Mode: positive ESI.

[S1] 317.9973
86.097  3%
95.049  3%
178.050  4%
192.065  10% [C10H10NO3+]
193.073  5%
219.101  4%
244.982  3%
255.086  3%
256.967  3%
265.071  5%
265.108  4%
269.976  4% [C10H9BrNO3+ (CH4O2 lost)]
271.992  100% [C10H11BrNO3+ (CH2O2 lost)]
283.082  9%
283.118  5%
301.092  4%
317.998  35% [C11H13BrNO5+ precursor]
ID: Ion C11H13BrNO5+, likely [M+H]+ of C11H12BrNO5; structure open. Retention time: 1.6 min.

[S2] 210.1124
87.044  16% [C4H7O2+]
89.060  8%
107.070  17% [C4H11O3+]
131.070  4% [C6H11O3+ (C5H5N lost)]
164.106  3%
165.055  100% [C9H9O3+ (C2H7N lost)]
175.097  4%
192.064  3%
192.101  10% [C11H14NO2+ (H2O lost)]
210.113  37% [C11H16NO3+ precursor]
ID: The ion is C11H16NO3+. Retention time: 2.1 min.

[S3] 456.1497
114.091  100%
239.107  4% [C16H15O2+]
269.082  3%
283.097  5% [C17H15O4+]
285.113  3%
311.092  5% [C18H15O5+]
311.126  4%
313.108  3%
329.101  4%
339.124  5%
347.115  4%
357.096  8%
357.134  6%
375.107  11% [C19H19O8+ (CH7NO3 lost)]
385.093  6% [C20H17O8+ (H9NO3 lost)]
393.118  7% [C19H21O9+ (CH5NO2 lost)]
403.098  10%
403.144  5%
421.111  16%
438.144  5%
439.124  13% [C20H23O11+ (NH3 lost)]
456.156  4% [C20H26NO11+ precursor]
ID: The ion is C20H26NO11+. Retention time: 2.7 min.

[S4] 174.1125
79.054  8% [C6H7+ (C2H9NO3 lost)]
93.070  27%
97.065  100% [C6H9O+ (C2H7NO2 lost)]
111.080  33% [C7H11O+ (CH5NO2 lost)]
118.123  5%
121.065  7% [C8H9O+ (2 H2O + NH3 lost)]
128.107  4%
139.075  67% [C8H11O2+ (H2O + NH3 lost)]
146.060  24%
157.086  41% [C8H13O3+ (NH3 lost)]
ID: Level 3: related to the [M+NH4]+ ion of gamma-Octanolactone, CCCCC1CCC(=O)O1, with +O -H2 (+13.9793 Da). Likely C8H12O3, observed as [M+NH4]+. The formula is firmer than the structure. Retention time: 2.9 min.

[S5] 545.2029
132.045  3%
134.060  3%
136.076  8% [C8H10NO+]
146.060  7% [C9H8NO+]
263.119  3%
265.098  5% [C16H13N2O2+]
274.088  3%
290.128  6%
291.113  41% [C18H15N2O2+]
308.140  28% [C18H18N3O2+]
319.106  9%
336.134  13% [C19H18N3O3+]
337.118  17% [C19H17N2O4+]
354.145  100% [C19H20N3O4+]
364.130  3%
472.189  7%
499.197  6% [C28H27N4O5+ (CH2O2 lost)]
500.182  26% [C28H26N3O6+ (CH3NO lost)]
517.209  25% [C28H29N4O6+ (CO lost)]
527.193  4% [C29H27N4O6+ (H2O lost)]
528.176  6% [C29H26N3O7+ (NH3 lost)]
545.202  20% [C29H29N4O7+ precursor]
ID: Ion C29H29N4O7+, likely [M+H]+ of C29H28N4O7; structure open. Likely class: Carboxylic acids and derivatives. Retention time: 3.9 min.

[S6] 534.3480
87.044  12% [C4H7O2+]
89.060  100% [C4H9O2+]
131.071  4%
133.086  66% [C6H13O3+]
177.112  15% [C8H17O4+]
517.324  3%
ID: Ion C23H52NO12+, likely [M+NH4]+ of C23H48O12; structure open. Likely class: Organooxygen compounds. Retention time: 4.7 min.
Candidates for C23H48O12 [M+NH4]+, with the chance of each: CC(O)COCCOCCOCCOCCOCCOCCOCCOCCOCCOCCO (30%) | COCCOCCOCCOCCOCCOCCOCCOCCOCCOCCOCCO (28%) | OCCCOCCOCCOCCOCCOCCOCCOCCOCCOCCOCCO (12%) | CC(CO)OCCOCCOCCOCCOCCOCCOCCOCCOCCOCCO (in silico) (3%) | none of these (27%)

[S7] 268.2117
99.081  4%
115.076  5% [C6H11O2+]
117.091  100% [C6H13O2+]
125.023  6%
135.102  5% [C6H15O3+]
175.133  22% [C9H19O3+ (C3H11NO2 lost)]
193.143  4% [C9H21O4+ (C3H9NO lost)]
233.117  3%
233.175  5% [C12H25O4+ (H2O + NH3 lost)]
250.143  4%
251.129  4%
251.164  13%
251.186  91% [C12H27O5+ (NH3 lost)]
ID: Ion C12H30NO5+, likely [M+NH4]+ of C12H26O5; structure open. Likely class: Organooxygen compounds. Retention time: 4.7 min.
Candidates for C12H26O5 [M+NH4]+, with the chance of each: 3-[3-[3-(3-hydroxypropoxy)propoxy]propoxy]propan-1-ol, OCCCOCCCOCCCOCCCO (22%) | CC(O)COCC(C)OC(C)COCC(C)O (10%) | CC(O)COC(C)COCC(C)OCC(C)O (3%) | none of these (65%)

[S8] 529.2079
136.076  18% [C8H10NO+]
248.107  18% [C17H14NO+]
260.107  6% [C18H14NO+]
263.118  4%
265.134  5% [C17H17N2O+]
277.134  17% [C18H17N2O+]
292.145  6% [C18H18N3O+]
321.124  100% [C19H17N2O3+]
338.150  33% [C19H20N3O3+]
484.187  16% [C28H26N3O5+ (CH3NO lost)]
501.213  6% [C28H29N4O5+ (CO lost)]
529.208  7% [C29H29N4O6+ precursor]
ID: Ion C29H29N4O6+, likely [M+H]+ of C29H28N4O6; structure open. Retention time: 4.8 min.
Candidates for C29H28N4O6 [M+H]+, with the chance of each: NC1Cc2ccc(O)c(c2)-c2ccc3[nH]cc(c3c2)CC(C(=O)O)NC(=O)C(Cc2ccc(O)cc2)NC1=O (in silico) (7%) | NC1Cc2ccc(O)c(c2)-n2cc(c3ccccc32)CC(C(=O)O)NC(=O)C(Cc2ccc(O)cc2)NC1=O (5%) | none of these (88%)

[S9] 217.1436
79.054  5% [C6H7+]
81.070  39% [C6H9+]
83.049  51% [C5H7O+]
85.065  83% [C5H9O+]
95.086  6% [C7H11+]
97.065  4% [C6H9O+]
99.080  28% [C6H11O+]
101.060  100% [C5H9O2+]
107.085  5% [C8H11+]
111.044  23% [C6H7O2+]
115.039  15% [C5H7O3+]
117.055  6% [C5H9O3+]
117.091  32% [C6H13O2+]
129.055  9% [C6H9O3+ (C5H12O lost)]
135.102  56% [C6H15O3+ (C5H6O lost)]
143.034  55%
153.018  7%
155.070  36% [C8H11O3+ (C3H10O lost)]
172.133  5%
173.081  31% [C8H13O4+ (C3H8 lost)]
185.045  5%
185.165  4%
ID: The ion is C11H21O4+. Retention time: 4.9 min.

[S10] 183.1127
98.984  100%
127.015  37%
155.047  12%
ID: Unknown. Retention time: 5.5 min.

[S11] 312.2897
81.070  9% [C6H9+]
93.070  4% [C7H9+]
95.086  13% [C7H11+]
97.065  18% [C6H9O+]
107.086  6% [C8H11+]
109.101  5% [C8H13+]
119.086  5% [C9H11+]
121.101  7% [C9H13+]
123.080  6% [C8H11O+]
133.101  4% [C10H13+]
140.107  10% [C8H14NO+]
149.096  3% [C10H13O+]
158.118  8% [C8H16NO2+]
158.154  4% [C9H20NO+]
161.132  7% [C12H17+]
172.133  5% [C9H18NO2+]
235.206  12% [C16H27O+ (C3H11NO lost)]
253.216  69% [C16H29O2+ (C3H9N lost)]
259.169  4%
277.180  6%
294.220  4%
312.290  100% [C19H38NO2+ precursor]
ID: The ion is C19H38NO2+. Retention time: 8.2 min.

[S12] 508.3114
83.049  5% [C5H7O+]
101.060  23% [C5H9O2+]
111.044  44% [C6H7O2+]
129.055  62% [C6H9O3+]
147.065  44% [C6H11O4+]
183.102  18% [C10H15O3+]
201.112  100% [C10H17O4+]
250.075  23%
324.094  22% [C11H18NO10+]
329.160  15%
342.068  4%
347.170  3%
398.112  4%
401.217  10%
418.997  4%
ID: The ion is C24H46NO10+. Retention time: 8.2 min.

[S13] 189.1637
81.070  11% [C6H9+]
91.054  6% [C7H7+ (C7H14 lost)]
93.070  6% [C7H9+ (C7H12 lost)]
95.086  19% [C7H11+ (C7H10 lost)]
105.070  23% [C8H9+ (C6H12 lost)]
107.086  8% [C8H11+ (C6H10 lost)]
109.101  5% [C8H13+ (C6H8 lost)]
119.086  37% [C9H11+ (C5H10 lost)]
121.101  4% [C9H13+ (C5H8 lost)]
129.070  4%
131.085  5% [C10H11+ (C4H10 lost)]
133.101  46% [C10H13+ (C4H8 lost)]
143.086  11%
145.101  7% [C11H13+ (C3H8 lost)]
147.081  10%
147.117  42% [C11H15+ (C3H6 lost)]
161.096  10%
161.132  16% [C12H17+ (C2H4 lost)]
171.081  6%
171.116  7%
187.075  4%
189.164  100% [C14H21+ precursor]
ID: The ion is C14H21+. Retention time: 8.3 min.

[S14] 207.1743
81.070  12% [C6H9+]
91.054  5% [C7H7+]
93.070  8% [C7H9+]
95.086  18% [C7H11+]
105.070  17% [C8H9+]
107.086  14% [C8H11+]
109.101  6% [C8H13+ (C6H10O lost)]
111.081  4% [C7H11O+ (C7H12 lost)]
119.086  14% [C9H11+ (C5H12O lost)]
121.101  5% [C9H13+ (C5H10O lost)]
125.096  10% [C8H13O+ (C6H10 lost)]
133.101  22% [C10H13+ (C4H10O lost)]
137.096  5% [C9H13O+ (C5H10 lost)]
147.080  6%
147.117  21% [C11H15+ (C3H8O lost)]
149.096  6% [C10H13O+ (C4H10 lost)]
149.133  9% [C11H17+ (C3H6O lost)]
161.133  28% [C12H17+ (C2H6O lost)]
163.148  5% [C12H19+ (C2H4O lost)]
189.128  10%
189.164  100% [C14H21+ (H2O lost)]
207.174  45% [C14H23O+ precursor]
ID: The ion is C14H23O+. Retention time: 8.3 min.

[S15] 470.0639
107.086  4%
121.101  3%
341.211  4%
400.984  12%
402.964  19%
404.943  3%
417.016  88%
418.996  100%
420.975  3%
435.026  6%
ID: Unassigned. Retention time: 9.2 min.

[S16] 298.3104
81.070  7% [C6H9+]
83.086  4% [C6H11+]
95.085  10% [C7H11+]
97.101  3%
109.101  7% [C8H13+]
123.117  3%
154.123  3%
172.133  3%
239.237  100% [C16H31O+ (C3H9N lost)]
298.310  28% [C19H40NO+ precursor]
ID: The ion is C19H40NO+. Retention time: 9.7 min.
Candidates for C19H40NO [M]+, with the chance of each: trimethyl(5-oxohexadecyl)azanium, CCCCCCCCCCCC(=O)CCCC[N+](C)(C)C (50%) | none of these (50%)

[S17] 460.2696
85.065  25% [C5H9O+]
91.054  17% [C7H7+]
93.070  18% [C7H9+]
95.086  19% [C7H11+]
105.070  100% [C8H9+]
107.086  30% [C8H11+]
117.070  63% [C9H9+]
119.049  22% [C8H7O+]
119.086  30% [C9H11+]
131.086  30% [C10H11+]
135.080  55% [C9H11O+]
149.060  83% [C9H9O2+]
149.096  18% [C10H13O+]
153.091  25% [C9H13O2+]
157.101  46% [C12H13+]
159.117  85% [C12H15+]
175.112  35% [C12H15O+]
197.133  28% [C15H17+]
211.097  19% [C11H15O4+]
215.143  68% [C15H19O+]
233.154  64% [C15H21O2+]
262.993  18%
ID: Ion C26H38NO6+, likely [M+NH4]+ of C26H34O6; structure open. Retention time: 10.5 min.

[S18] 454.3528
85.101  10% [C6H13+]
89.060  23%
109.101  9% [C8H13+]
111.117  3%
131.107  3%
133.086  6%
154.123  100% [C9H16NO+]
172.133  44% [C9H18NO2+]
229.216  4%
292.227  3%
308.222  8% [C18H30NO3+]
310.238  7% [C18H32NO3+]
326.233  9% [C18H32NO4+]
382.295  4%
ID: Best ion formula, uncertain: C26H48NO5+. Retention time: 10.6 min.

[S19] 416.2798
81.070  12% [C6H9+]
85.065  33% [C5H9O+]
93.070  12% [C7H9+]
95.086  23% [C7H11+]
105.070  90% [C8H9+]
107.086  17% [C8H11+]
119.049  21% [C8H7O+]
119.086  31% [C9H11+]
131.086  30% [C10H11+]
149.096  19% [C10H13O+]
153.091  18% [C9H13O2+]
157.101  42% [C12H13+]
159.117  100% [C12H15+]
175.112  41% [C12H15O+]
182.154  33% [C11H20NO+]
197.133  27% [C15H17+]
200.165  27% [C11H22NO2+]
209.154  21% [C13H21O2+]
215.143  57% [C15H19O+]
229.180  44% [C13H25O3+]
233.154  69% [C15H21O2+]
237.149  23% [C14H21O3+]
ID: The ion is C25H38NO4+. Retention time: 10.7 min.

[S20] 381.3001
83.086  6% [C6H11+]
85.065  4% [C5H9O+]
89.060  7%
95.049  100% [C6H7O+]
95.086  4% [C7H11+]
97.065  20% [C6H9O+]
105.070  4%
107.086  4%
109.101  8% [C8H13+]
113.060  70% [C6H9O2+]
119.086  7% [C9H11+]
121.101  21% [C9H13+]
133.101  4%
143.085  3%
145.101  8% [C11H13+]
159.117  6% [C12H15+]
161.133  5% [C12H17+]
163.112  4% [C11H15O+]
185.133  10% [C14H17+]
203.143  13% [C14H19O+]
221.154  21% [C14H21O2+]
229.180  11% [C13H25O3+]
ID: Best ion formula, uncertain: C23H41O4+. Retention time: 11.1 min.

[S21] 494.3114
81.034  5% [C5H5O+]
81.070  5% [C6H9+]
85.065  8% [C5H9O+]
93.070  5% [C7H9+]
95.086  7% [C7H11+]
99.081  15% [C6H11O+]
107.086  7% [C8H11+]
109.065  5% [C7H9O+]
109.101  14% [C8H13+]
121.101  5% [C9H13+]
133.101  5% [C10H13+]
135.117  10% [C10H15+]
139.075  11% [C8H11O2+]
139.112  6% [C9H15O+]
149.060  16% [C9H9O2+]
153.127  100% [C10H17O+]
167.106  4% [C10H15O2+]
177.127  6% [C12H17O+]
199.148  6% [C15H19+]
211.096  5% [C11H15O4+]
217.159  7% [C15H21O+]
235.169  27% [C15H23O2+]
ID: The ion is C27H44NO7+. Retention time: 11.2 min.

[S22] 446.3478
81.034  12% [C5H5O+]
81.070  14% [C6H9+]
85.065  12% [C5H9O+]
93.070  10% [C7H9+]
95.086  17% [C7H11+]
99.080  33% [C6H11O+]
107.085  9% [C8H11+]
109.065  11% [C7H9O+]
109.101  15% [C8H13+]
121.101  10% [C9H13+]
135.117  16% [C10H15+]
139.075  26% [C8H11O2+]
139.112  10% [C9H15O+]
153.128  100% [C10H17O+]
163.133  9% [C8H19O3+]
167.107  8% [C10H15O2+]
177.128  11% [C12H17O+]
189.164  11% [C14H21+]
217.158  16% [C15H21O+]
235.169  61% [C15H23O2+]
243.196  9% [C14H27O3+]
267.197  11%
ID: Ion C24H48NO6+, likely [M+NH4]+ of C24H44O6; structure open. Retention time: 11.4 min.

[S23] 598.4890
81.070  7% [C6H9+]
83.086  4% [C6H11+]
85.065  5% [C5H9O+]
85.102  13% [C6H13+]
87.045  4%
89.060  100%
95.086  8% [C7H11+]
97.101  5% [C7H13+]
101.060  8% [C5H9O2+]
105.071  4%
107.086  6% [C8H11+]
111.081  6% [C7H11O+]
111.117  6% [C8H15+]
117.091  8% [C6H13O2+]
133.086  55%
135.081  4% [C9H11O+]
153.127  4% [C10H17O+]
172.134  5% [C9H18NO2+]
177.112  19%
231.070  4% [C6H15O9+]
299.297  4%
581.460  7%
ID: The ion is C31H68NO9+. Likely class: Organooxygen compounds. Retention time: 11.7 min.

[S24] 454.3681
81.070  8% [C6H9+]
83.086  6% [C6H11+]
91.054  10% [C7H7+]
93.070  5% [C7H9+]
95.086  8% [C7H11+]
97.101  6% [C7H13+]
107.086  5% [C8H11+]
109.101  5% [C8H13+]
117.069  4% [C9H9+]
129.070  100% [C10H9+]
131.086  6% [C10H11+]
135.117  7% [C10H15+]
143.085  6% [C11H11+]
145.101  5% [C11H13+]
147.080  35% [C10H11O+]
155.086  52% [C12H11+]
172.112  33% [C12H14N+]
173.096  18% [C12H13O+]
190.123  74% [C12H16NO+]
247.242  7% [C18H31+]
265.253  6% [C18H33O+]
282.279  13% [C18H36NO+]
ID: Best ion formula, uncertain: C30H48NO2+. Retention time: 11.8 min.

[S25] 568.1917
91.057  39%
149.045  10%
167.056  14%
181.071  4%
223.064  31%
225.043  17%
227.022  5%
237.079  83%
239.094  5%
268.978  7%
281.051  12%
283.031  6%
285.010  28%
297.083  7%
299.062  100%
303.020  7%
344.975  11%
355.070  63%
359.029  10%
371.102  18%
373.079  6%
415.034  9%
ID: Not annotated. Retention time: 11.9 min.

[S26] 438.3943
89.060  5%
109.101  14% [C8H13+]
133.086  4%
137.096  4% [C9H13O+]
154.123  86% [C9H16NO+]
172.133  100% [C9H18NO2+]
172.168  5%
173.173  5%
239.149  3%
ID: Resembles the [M+H]+ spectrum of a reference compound (CCCCCCCCCCCCCCCCCC(=O)NCCCC(=O)O, m/z 370.3316); the precursor differs by +C5H8. Ion C27H52NO3+, neutral C27H51NO3. The link is tentative. Retention time: 12.0 min.

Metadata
Source given for the study: environmental samples
Mass spectrometer: Q Exactive
Study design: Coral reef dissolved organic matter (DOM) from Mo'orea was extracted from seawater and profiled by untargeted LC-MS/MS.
Setting: coral reef, Mo'orea
Method: Q Exactive LC-MS/MS, PPL extract
Material: seawater DOM (PPL extract)
Study: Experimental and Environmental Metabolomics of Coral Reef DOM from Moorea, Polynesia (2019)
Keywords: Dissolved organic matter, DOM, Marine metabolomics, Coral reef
